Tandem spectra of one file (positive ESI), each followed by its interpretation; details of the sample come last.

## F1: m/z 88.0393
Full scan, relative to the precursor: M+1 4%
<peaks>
#1 56.9629 / 33
#2 70.0654 / 204
#3 71.0129 / 999 "C3H3O2+ loss of NH3"
#4 88.0394 / 277 "C3H6NO2+ (precursor)"
</peaks>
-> Ion formula C3H6NO2+; adduct and structure open. Estimated probability 1.00. Eluted at 30.0 min. Collision energy 53.

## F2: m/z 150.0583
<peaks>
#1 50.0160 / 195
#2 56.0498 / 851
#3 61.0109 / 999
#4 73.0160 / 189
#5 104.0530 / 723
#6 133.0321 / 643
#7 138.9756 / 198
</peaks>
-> Not annotated. Eluted at 30.0 min. Collision energy 53.

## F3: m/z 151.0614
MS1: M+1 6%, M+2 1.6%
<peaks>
#1 55.0296 / 49 "C2H3N2+ loss of C4H4N2O"
#2 69.0449 / 29 "C3H5N2+ loss of C3H2N2O"
#3 82.0401 / 38 "C3H4N3+ loss of C3H3NO"
#4 94.0403 / 40 "C4H4N3+ loss of C2H3NO"
#5 106.0400 / 40 "C5H4N3+ loss of CH3NO"
#6 108.0556 / 22 "C5H6N3+ loss of HNCO"
#7 110.0351 / 100 "C4H4N3O+ loss of C2H3N"
#8 124.0507 / 33 "C5H6N3O+ loss of HCN"
#9 133.0510 / 55 "C6H5N4+ loss of H2O"
#10 151.0616 / 999 "C6H7N4O+ (precursor)"
</peaks>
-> Ion formula C6H7N4O+; adduct and structure open. Class: Imidazopyrimidines. Estimated probability 1.00. Eluted at 30.0 min. Collision energy 53.

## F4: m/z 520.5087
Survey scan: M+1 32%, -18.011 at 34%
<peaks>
#1 55.0547 / 269 "C4H7+"
#2 67.0543 / 191 "C5H7+"
#3 69.0703 / 220 "C5H9+"
#4 82.0653 / 173 "C5H8N+"
#5 92.0022 / 591
#6 264.2692 / 249 "C18H34N+"
#7 317.3889 / 153
#8 418.8142 / 137
#9 454.5062 / 132
#10 520.5106 / 999 "C34H66NO2+ (precursor)"
</peaks>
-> Head-group and chain ions give ceramide: Cer 18:1;O2/16:0, C34H67NO3, [M+H-H2O]+. Double-bond positions are not determined. Eluted at 30.0 min. Collision energy 53.

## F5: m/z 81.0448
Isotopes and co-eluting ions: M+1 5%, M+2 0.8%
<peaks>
#1 53.9979 / 497
#2 54.0343 / 999 "C3H4N+ loss of HCN"
#3 67.0291 / 26
#4 81.0449 / 565 "C4H5N2+ (precursor)"
</peaks>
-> Likely formula C4H4N2 ([M+H]+, ion C4H5N2+). Estimated probability 0.90. Eluted at 30.1 min. Collision energy 53.
Chance of each structure for C4H4N2 [M+H]+: 0.30 Pyrimidine, c1cncnc1; 0.17 Pyrazine, c1cnccn1; 0.09 Succinonitrile, N#CCCC#N; 0.08 Pyridazine, c1ccnnc1; 0.06 cyclobut-3-ene-1,2-diimine, N=c1ccc1=N; 0.30 not listed

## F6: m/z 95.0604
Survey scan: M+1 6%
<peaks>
#1 54.0343 / 999 "C3H4N+ loss of C2H3N"
#2 55.0420 / 26
</peaks>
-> Ion formula C5H7N2+; adduct and structure open. May be an in-source fragment. Estimated probability 1.00. Eluted at 30.1 min. Collision energy 53.

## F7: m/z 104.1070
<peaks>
#1 58.0655 / 999 "C3H8N+ loss of C2H6O"
#2 60.0811 / 103 "C3H10N+ loss of C2H4O"
#3 87.0444 / 44
#4 104.1071 / 379 "C5H14NO+ (precursor)"
</peaks>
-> Ion formula C5H14NO+; adduct and structure open. Class: Organonitrogen compounds. Estimated probability 1.00. Eluted at 30.1 min. Collision energy 53.

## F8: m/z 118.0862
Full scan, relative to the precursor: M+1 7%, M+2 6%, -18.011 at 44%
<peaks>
#1 52.0186 / 999 "C3H2N+ loss of C2H10O2"
#2 56.0500 / 688 "C3H6N+ loss of C2H6O2"
#3 59.0578 / 185
#4 74.0604 / 973 "C3H8NO+ loss of C2H4O"
#5 79.0294 / 510
#6 83.9055 / 205
#7 85.0592 / 180
#8 92.0015 / 675
#9 97.8680 / 178
#10 102.0552 / 387 "C4H8NO2+ loss of CH4"
</peaks>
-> Ion formula C5H12NO2+; adduct and structure open. Estimated probability 0.99. Eluted at 30.1 min. Collision energy 53.

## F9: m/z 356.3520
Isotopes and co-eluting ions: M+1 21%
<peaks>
#1 57.0702 / 100 "C4H9+"
#2 70.0652 / 104 "C4H8N+"
#3 72.0810 / 857 "C4H10N+"
#4 90.0914 / 165 "C4H12NO+"
#5 90.0967 / 61
#6 278.1709 / 61
#7 306.3728 / 56
#8 311.2946 / 158 "C20H39O2+ loss of C2H7N"
#9 356.3533 / 999 "C22H46NO2+ (precursor)"
</peaks>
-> Likely formula C22H45NO2 ([M+H]+, ion C22H46NO2+). Class: Fatty Acyls. Estimated probability 0.99. Eluted at 30.2 min. Collision energy 53.
Chance of each structure for C22H45NO2 [M+H]+: 0.28 2-(dimethylamino)ethyl octadecanoate, CCCCCCCCCCCCCCCCCC(=O)OCCN(C)C; 0.04 1-(dimethylamino)ethyl octadecanoate, CCCCCCCCCCCCCCCCCC(=O)OC(C)N(C)C; 0.68 not listed

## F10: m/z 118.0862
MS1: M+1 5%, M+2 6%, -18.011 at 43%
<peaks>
#1 52.0186 / 999 "C3H2N+ loss of C2H10O2"
#2 56.0500 / 644 "C3H6N+ loss of C2H6O2"
#3 58.0655 / 224 "C3H8N+ loss of C2H4O2"
#4 60.8972 / 184
#5 74.0601 / 949 "C3H8NO+ loss of C2H4O"
#6 79.0294 / 806
#7 102.0553 / 244 "C4H8NO2+ loss of CH4"
#8 103.0547 / 443
</peaks>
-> Ion formula C5H12NO2+; adduct and structure open. Estimated probability 0.99. Eluted at 30.2 min. Collision energy 53.

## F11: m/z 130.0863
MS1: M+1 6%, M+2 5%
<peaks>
#1 57.0702 / 45 "C4H9+ loss of C2H3NO2"
#2 70.0289 / 36
#3 71.0129 / 789 "C3H3O2+ loss of C3H9N"
#4 74.0965 / 27
#5 84.0809 / 104 "C5H10N+ loss of CH2O2"
#6 85.0398 / 41
#7 88.0394 / 999 "C3H6NO2+ loss of C3H6"
#8 92.0011 / 21
#9 130.0864 / 32 "C6H12NO2+ (precursor)"
</peaks>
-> Likely formula C6H11NO2 ([M+H]+, ion C6H12NO2+). Estimated probability 0.95. Eluted at 30.3 min. Collision energy 53.
Chance of each structure for C6H11NO2 [M+H]+: 0.09 CC(C)NC(=O)C=CO (in silico); 0.03 3-propoxyprop-2-enamide, CCCOC=CC(N)=O; 0.03 3-hydroxy-N-propylprop-2-enamide, CCCNC(=O)C=CO; 0.85 not listed

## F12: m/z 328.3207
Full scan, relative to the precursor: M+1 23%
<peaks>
#1 56.0497 / 56 "C3H6N+"
#2 57.0701 / 95 "C4H9+"
#3 70.0653 / 109 "C4H8N+"
#4 72.0809 / 919 "C4H10N+"
#5 90.0916 / 233 "C4H12NO+"
#6 92.0028 / 51
#7 95.0855 / 43 "C7H11+"
#8 196.8247 / 45
#9 283.2636 / 203 "C18H35O2+ loss of C2H7N"
#10 328.3211 / 999 "C20H42NO2+ (precursor)"
</peaks>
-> Likely formula C20H41NO2 ([M+H]+, ion C20H42NO2+). Class: Fatty Acyls. Estimated probability 0.97. Eluted at 30.3 min. Collision energy 53.
Chance of each structure for C20H41NO2 [M+H]+: 0.16 2-(dimethylamino)ethyl hexadecanoate, CCCCCCCCCCCCCCCC(=O)OCCN(C)C; 0.09 1-(dimethylamino)ethyl hexadecanoate, CCCCCCCCCCCCCCCC(=O)OC(C)N(C)C; 0.75 not listed

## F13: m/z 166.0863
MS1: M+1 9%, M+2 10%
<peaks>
#1 79.0543 / 47 "C6H7+ (*c1ccccc1)"
#2 91.0544 / 75 "C7H7+ benzyl/tropylium"
#3 93.0702 / 45 "C7H9+ (*Cc1ccccc1)"
#4 95.0490 / 86 "C6H7O+ loss of C3H5NO"
#5 103.0543 / 352 "C8H7+ loss of CH5NO2"
#6 120.0809 / 999 "C8H10N+ phenylalanine immonium"
#7 121.0646 / 36
</peaks>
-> Level 2: Phenylalanine | C9H11NO2 | [M+H]+ | NC(Cc1ccccc1)C(=O)O Regioisomers cannot be ruled out by MS2. Compound class: Organic acids and derivatives / Carboxylic acids and derivatives. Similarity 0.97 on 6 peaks. Eluted at 30.3 min. Collision energy 53.

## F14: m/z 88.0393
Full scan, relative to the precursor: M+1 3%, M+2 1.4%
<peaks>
#1 69.0665 / 38
#2 70.0290 / 38
#3 70.0653 / 235
#4 71.0129 / 999 "C3H3O2+ loss of NH3"
#5 88.0394 / 362 "C3H6NO2+ (precursor)"
</peaks>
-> Ion formula C3H6NO2+; adduct and structure open. Estimated probability 1.00. Eluted at 30.3 min. Collision energy 53.

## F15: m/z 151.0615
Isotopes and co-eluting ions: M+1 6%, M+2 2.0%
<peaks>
#1 55.0295 / 54 "C2H3N2+ loss of C4H4N2O"
#2 69.0448 / 38 "C3H5N2+ loss of C3H2N2O"
#3 81.0447 / 29 "C4H5N2+ loss of C2H2N2O"
#4 82.0400 / 40 "C3H4N3+ loss of C3H3NO"
#5 94.0402 / 62 "C4H4N3+ loss of C2H3NO"
#6 106.0400 / 38 "C5H4N3+ loss of CH3NO"
#7 110.0351 / 141 "C4H4N3O+ loss of C2H3N"
#8 124.0507 / 46 "C5H6N3O+ loss of HCN"
#9 133.0513 / 59 "C6H5N4+ loss of H2O"
#10 151.0616 / 999 "C6H7N4O+ (precursor)"
</peaks>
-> Level 3: related to the [M+H]+ ion of Hypoxanthine, O=c1[nH]cnc2[nH]cnc12, with +CH2 (+14.0157 Da). Formula C6H6N4O, [M+H]+. The scaffold is a hypothesis. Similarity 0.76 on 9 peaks. Eluted at 30.4 min. Collision energy 53.

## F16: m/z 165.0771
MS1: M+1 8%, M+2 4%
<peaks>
#1 54.0342 / 30 "C3H4N+"
#2 55.0295 / 29 "C2H3N2+"
#3 59.0678 / 42
#4 69.0447 / 80 "C3H5N2+ loss of C4H4N2O"
#5 77.0911 / 82
#6 81.0446 / 53 "C4H5N2+ loss of C3H4N2O"
#7 96.0560 / 43 "C4H6N3+ loss of C3H3NO"
#8 108.0558 / 58 "C5H6N3+ loss of C2H3NO"
#9 124.0504 / 84 "C5H6N3O+ loss of C2H3N"
#10 165.0773 / 999 "C7H9N4O+ (precursor)"
</peaks>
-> Ion formula C7H9N4O+; adduct and structure open. Estimated probability 1.00. Eluted at 30.4 min. Collision energy 53.

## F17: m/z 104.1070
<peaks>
#1 58.0655 / 999 "C3H8N+ loss of C2H6O"
#2 60.0812 / 122 "C3H10N+ loss of C2H4O"
#3 87.0441 / 39
#4 104.1071 / 422 "C5H14NO+ (precursor)"
</peaks>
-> Ion formula C5H14NO+; adduct and structure open. Class: Organonitrogen compounds. Estimated probability 1.00. Eluted at 30.5 min. Collision energy 53.

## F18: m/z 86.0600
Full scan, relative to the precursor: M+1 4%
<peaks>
#1 58.0630 / 46
#2 58.0654 / 295 "C3H8N+ loss of CO"
#3 66.9649 / 40
#4 86.0601 / 999 "C4H8NO+ (precursor)"
</peaks>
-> Ion formula C4H8NO+; adduct and structure open. Estimated probability 0.95. Eluted at 30.5 min. Collision energy 53.
Chance of each structure for C4H7NO [M+H]+: 0.24 1,3-dimethylaziridin-2-one, CC1C(=O)N1C; 0.04 Methacrylamide, C=C(C)C(N)=O; 0.03 2-methyl-2H-oxet-3-amine, CC1OC=C1N; 0.69 not listed

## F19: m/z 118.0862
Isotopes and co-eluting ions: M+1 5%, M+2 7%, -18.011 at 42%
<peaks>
#1 52.0186 / 999 "C3H2N+ loss of C2H10O2"
#2 56.0497 / 939 "C3H6N+ loss of C2H6O2"
#3 58.0650 / 207 "C3H8N+ loss of C2H4O2"
#4 74.0600 / 968 "C3H8NO+ loss of C2H4O"
#5 79.0291 / 758
#6 103.0543 / 327
</peaks>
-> Ion formula C5H12NO2+; adduct and structure open. Estimated probability 0.99. Eluted at 30.5 min. Collision energy 53.

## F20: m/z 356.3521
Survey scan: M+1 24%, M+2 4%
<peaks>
#1 57.0702 / 85 "C4H9+"
#2 70.0652 / 153 "C4H8N+"
#3 72.0809 / 683 "C4H10N+"
#4 83.0865 / 66 "C6H11+"
#5 90.0915 / 171 "C4H12NO+"
#6 93.8777 / 62
#7 121.0833 / 61
#8 283.0422 / 65
#9 311.2953 / 158 "C20H39O2+ loss of C2H7N"
#10 356.3526 / 999 "C22H46NO2+ (precursor)"
</peaks>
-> Likely formula C22H45NO2 ([M+H]+, ion C22H46NO2+). Class: Fatty Acyls. Estimated probability 0.96. Eluted at 30.5 min. Collision energy 53.
Chance of each structure for C22H45NO2 [M+H]+: 0.28 2-(dimethylamino)ethyl octadecanoate, CCCCCCCCCCCCCCCCCC(=O)OCCN(C)C; 0.04 1-(dimethylamino)ethyl octadecanoate, CCCCCCCCCCCCCCCCCC(=O)OC(C)N(C)C; 0.68 not listed

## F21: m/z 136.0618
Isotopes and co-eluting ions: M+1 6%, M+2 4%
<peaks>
#1 67.0294 / 40 "C3H3N2+ loss of C2H3N3"
#2 91.0544 / 49
#3 92.0249 / 61 "C4H2N3+ loss of CH4N2"
#4 92.0823 / 48
#5 94.0402 / 53 "C4H4N3+ loss of CH2N2"
#6 119.0359 / 185 "C5H3N4+ loss of NH3"
#7 136.0620 / 999 "C5H6N5+ (precursor)"
</peaks>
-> Ion formula C5H6N5+; adduct and structure open. Class: Imidazopyrimidines. Estimated probability 1.00. Eluted at 30.6 min. Collision energy 53.

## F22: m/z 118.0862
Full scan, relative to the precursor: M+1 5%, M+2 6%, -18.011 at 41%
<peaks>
#1 52.0187 / 999 "C3H2N+ loss of C2H10O2"
#2 56.0498 / 452 "C3H6N+ loss of C2H6O2"
#3 74.0602 / 721 "C3H8NO+ loss of C2H4O"
#4 79.0291 / 679
#5 92.0018 / 277
#6 103.0545 / 245
</peaks>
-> Ion formula C5H12NO2+; adduct and structure open. Estimated probability 0.99. Eluted at 30.6 min. Collision energy 53.

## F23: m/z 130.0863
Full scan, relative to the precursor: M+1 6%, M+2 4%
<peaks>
#1 57.0702 / 55 "C4H9+ loss of C2H3NO2"
#2 70.0288 / 42 "C3H4NO+ loss of C3H8O"
#3 71.0130 / 923 "C3H3O2+ loss of C3H9N"
#4 74.0966 / 33
#5 84.0809 / 118 "C5H10N+ loss of CH2O2"
#6 85.0398 / 48
#7 88.0395 / 999 "C3H6NO2+ loss of C3H6"
#8 92.0048 / 31
#9 130.0866 / 32 "C6H12NO2+ (precursor)"
</peaks>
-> Likely formula C6H11NO2 ([M+H]+, ion C6H12NO2+). Estimated probability 0.95. Eluted at 30.6 min. Collision energy 53.
Chance of each structure for C6H11NO2 [M+H]+: 0.09 CC(C)NC(=O)C=CO (in silico); 0.03 3-propoxyprop-2-enamide, CCCOC=CC(N)=O; 0.03 3-hydroxy-N-propylprop-2-enamide, CCCNC(=O)C=CO; 0.85 not listed

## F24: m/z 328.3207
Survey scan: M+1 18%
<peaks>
#1 53.0026 / 47 "C3HO+"
#2 57.0576 / 43
#3 57.0703 / 152 "C4H9+"
#4 70.0653 / 81 "C4H8N+"
#5 72.0810 / 984 "C4H10N+"
#6 90.0915 / 214 "C4H12NO+"
#7 163.0076 / 47
#8 283.2635 / 261 "C18H35O2+ loss of C2H7N"
#9 321.8600 / 48
#10 328.3207 / 999 "C20H42NO2+ (precursor)"
</peaks>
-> Likely formula C20H41NO2 ([M+H]+, ion C20H42NO2+). Class: Fatty Acyls. Estimated probability 0.97. Eluted at 30.7 min. Collision energy 53.
Chance of each structure for C20H41NO2 [M+H]+: 0.16 2-(dimethylamino)ethyl hexadecanoate, CCCCCCCCCCCCCCCC(=O)OCCN(C)C; 0.09 1-(dimethylamino)ethyl hexadecanoate, CCCCCCCCCCCCCCCC(=O)OC(C)N(C)C; 0.75 not listed

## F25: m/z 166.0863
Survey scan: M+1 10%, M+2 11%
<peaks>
#1 79.0542 / 41 "C6H7+ (*c1ccccc1)"
#2 91.0545 / 59 "C7H7+ benzyl/tropylium"
#3 95.0492 / 82 "C6H7O+ loss of C3H5NO"
#4 103.0544 / 394 "C8H7+ loss of CH5NO2"
#5 120.0810 / 999 "C8H10N+ phenylalanine immonium"
</peaks>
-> [M+H]+, C9H11NO2, NC(Cc1ccccc1)C(=O)O, Phenylalanine [level 2] No standard was run, so an isomer is possible. Compound class: Organic acids and derivatives > Carboxylic acids and derivatives. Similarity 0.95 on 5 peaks. Eluted at 30.7 min. Collision energy 53.

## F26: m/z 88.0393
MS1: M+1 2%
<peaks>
#1 70.0291 / 39
#2 70.0653 / 233
#3 71.0129 / 999 "C3H3O2+ loss of NH3"
#4 88.0394 / 291 "C3H6NO2+ (precursor)"
</peaks>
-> Ion formula C3H6NO2+; adduct and structure open. Estimated probability 1.00. Eluted at 30.7 min. Collision energy 53.

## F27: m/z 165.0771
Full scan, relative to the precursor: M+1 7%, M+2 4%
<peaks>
#1 55.0294 / 33 "C2H3N2+"
#2 59.0680 / 31
#3 69.0448 / 82 "C3H5N2+ loss of C4H4N2O"
#4 77.0912 / 80
#5 81.0449 / 38 "C4H5N2+ loss of C3H4N2O"
#6 82.9450 / 35
#7 96.0558 / 48 "C4H6N3+ loss of C3H3NO"
#8 108.0555 / 70 "C5H6N3+ loss of C2H3NO"
#9 124.0508 / 84 "C5H6N3O+ loss of C2H3N"
#10 165.0773 / 999 "C7H9N4O+ (precursor)"
</peaks>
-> Ion formula C7H9N4O+; adduct and structure open. Class: Imidazopyrimidines. Estimated probability 1.00. Eluted at 30.8 min. Collision energy 53.

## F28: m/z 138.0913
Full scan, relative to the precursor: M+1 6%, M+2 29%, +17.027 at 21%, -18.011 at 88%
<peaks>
#1 66.0655 / 200
#2 114.8507 / 230
#3 121.0649 / 999 "C8H9O+ loss of NH3"
#4 121.0730 / 219
#5 138.0914 / 442 "C8H12NO+ (precursor)"
</peaks>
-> Ion formula C8H12NO+; adduct and structure open. Estimated probability 1.00. Eluted at 30.8 min. Collision energy 53.

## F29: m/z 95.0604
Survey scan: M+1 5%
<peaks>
#1 54.0343 / 999 "C3H4N+ loss of C2H3N"
</peaks>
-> Ion formula C5H7N2+; adduct and structure open. Estimated probability 1.00. Eluted at 30.8 min. Collision energy 53.

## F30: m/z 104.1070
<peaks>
#1 58.0655 / 999 "C3H8N+ loss of C2H6O"
#2 60.0811 / 103 "C3H10N+ loss of C2H4O"
#3 86.0965 / 20
#4 87.0441 / 63
#5 104.1071 / 429 "C5H14NO+ (precursor)"
</peaks>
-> Ion formula C5H14NO+; adduct and structure open. Class: Organonitrogen compounds. Estimated probability 1.00. Eluted at 30.8 min. Collision energy 53.

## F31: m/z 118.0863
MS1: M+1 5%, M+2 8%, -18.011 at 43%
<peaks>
#1 50.9053 / 164
#2 52.0186 / 999 "C3H2N+ loss of C2H10O2"
#3 56.0498 / 543 "C3H6N+ loss of C2H6O2"
#4 58.0653 / 178 "C3H8N+ loss of C2H4O2"
#5 70.0030 / 200
#6 74.0602 / 876 "C3H8NO+ loss of C2H4O"
#7 79.0292 / 472
#8 92.0019 / 306
#9 103.0539 / 261
#10 106.1150 / 194
</peaks>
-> Ion formula C5H12NO2+; adduct and structure open. Estimated probability 0.99. Eluted at 30.9 min. Collision energy 53.

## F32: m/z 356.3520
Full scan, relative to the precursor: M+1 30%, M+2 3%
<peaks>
#1 57.0700 / 130 "C4H9+"
#2 70.0654 / 134 "C4H8N+"
#3 72.0809 / 999 "C4H10N+"
#4 90.0915 / 251 "C4H12NO+"
#5 96.0837 / 72
#6 125.1137 / 69
#7 255.1825 / 71
#8 303.8396 / 71
#9 311.2932 / 132
#10 356.3520 / 815 "C22H46NO2+ (precursor)"
</peaks>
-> Likely formula C22H45NO2 ([M+H]+, ion C22H46NO2+). Class: Fatty Acyls. Estimated probability 0.99. Eluted at 30.9 min. Collision energy 53.
Chance of each structure for C22H45NO2 [M+H]+: 0.28 2-(dimethylamino)ethyl octadecanoate, CCCCCCCCCCCCCCCCCC(=O)OCCN(C)C; 0.04 1-(dimethylamino)ethyl octadecanoate, CCCCCCCCCCCCCCCCCC(=O)OC(C)N(C)C; 0.68 not listed

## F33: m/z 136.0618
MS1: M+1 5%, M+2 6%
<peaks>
#1 91.0544 / 58
#2 119.0353 / 221 "C5H3N4+ loss of NH3"
#3 121.0883 / 54
#4 136.0619 / 999 "C5H6N5+ (precursor)"
</peaks>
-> Ion formula C5H6N5+; adduct and structure open. Estimated probability 1.00. Eluted at 31.0 min. Collision energy 53.

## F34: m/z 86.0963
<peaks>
#1 58.0654 / 999 "C3H8N+ loss of C2H4"
#2 72.0435 / 143
#3 86.0965 / 338 "C5H12N+ (precursor)"
</peaks>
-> Ion formula C5H12N+; adduct and structure open. Another ion of the same compound would help confirm this. Estimated probability 0.98. Eluted at 31.0 min. Collision energy 53.

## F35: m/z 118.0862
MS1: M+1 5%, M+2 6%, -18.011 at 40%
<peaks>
#1 52.0187 / 999 "C3H2N+ loss of C2H10O2"
#2 56.0498 / 506 "C3H6N+ loss of C2H6O2"
#3 74.0602 / 561 "C3H8NO+ loss of C2H4O"
#4 79.0293 / 481
#5 103.0543 / 226
</peaks>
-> Ion formula C5H12NO2+; adduct and structure open. Estimated probability 0.99. Eluted at 31.0 min. Collision energy 53.

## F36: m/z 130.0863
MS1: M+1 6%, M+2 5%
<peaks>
#1 57.0702 / 51 "C4H9+ loss of C2H3NO2"
#2 71.0130 / 796 "C3H3O2+ loss of C3H9N"
#3 74.0965 / 49 "C4H12N+ loss of C2O2"
#4 84.0809 / 78 "C5H10N+ loss of CH2O2"
#5 85.0397 / 56
#6 88.0395 / 999 "C3H6NO2+ loss of C3H6"
#7 92.0002 / 29
#8 130.0863 / 24 "C6H12NO2+ (precursor)"
</peaks>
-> Likely formula C6H11NO2 ([M+H]+, ion C6H12NO2+). Estimated probability 0.95. Eluted at 31.0 min. Collision energy 53.
Chance of each structure for C6H11NO2 [M+H]+: 0.09 CC(C)NC(=O)C=CO (in silico); 0.03 3-propoxyprop-2-enamide, CCCOC=CC(N)=O; 0.03 3-hydroxy-N-propylprop-2-enamide, CCCNC(=O)C=CO; 0.85 not listed

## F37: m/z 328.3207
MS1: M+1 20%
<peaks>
#1 56.0499 / 61 "C3H6N+"
#2 57.0702 / 168 "C4H9+"
#3 70.0654 / 114 "C4H8N+"
#4 71.0857 / 62 "C5H11+"
#5 72.0810 / 873 "C4H10N+"
#6 90.0915 / 160 "C4H12NO+"
#7 92.0007 / 51
#8 113.9422 / 37
#9 283.2632 / 221 "C18H35O2+ loss of C2H7N"
#10 328.3214 / 999 "C20H42NO2+ (precursor)"
</peaks>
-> Likely formula C20H41NO2 ([M+H]+, ion C20H42NO2+). Class: Fatty Acyls. Estimated probability 0.98. Eluted at 31.0 min. Collision energy 53.
Chance of each structure for C20H41NO2 [M+H]+: 0.16 2-(dimethylamino)ethyl hexadecanoate, CCCCCCCCCCCCCCCC(=O)OCCN(C)C; 0.09 1-(dimethylamino)ethyl hexadecanoate, CCCCCCCCCCCCCCCC(=O)OC(C)N(C)C; 0.75 not listed

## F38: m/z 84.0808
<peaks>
#1 54.9861 / 97
#2 56.0498 / 387 "C3H6N+ loss of C2H4"
#3 57.9389 / 138
#4 63.9865 / 113
#5 84.0809 / 999 "C5H10N+ (precursor)"
</peaks>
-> Ion formula C5H10N+; adduct and structure open. May be an in-source fragment. Estimated probability 1.00. Eluted at 31.1 min. Collision energy 53.

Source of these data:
Sample origin: Mus musculus
MS platform: Thermo Q Exactive Orbitrap
Preparation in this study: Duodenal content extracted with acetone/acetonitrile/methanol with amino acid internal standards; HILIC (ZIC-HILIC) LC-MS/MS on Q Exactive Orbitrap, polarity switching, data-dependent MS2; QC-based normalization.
This injection: treatment: vehicle (saline); material: duodenum intestinal content; time: 4 h after injection; treatment group: Vehicle; sample source: Intestinal content
Data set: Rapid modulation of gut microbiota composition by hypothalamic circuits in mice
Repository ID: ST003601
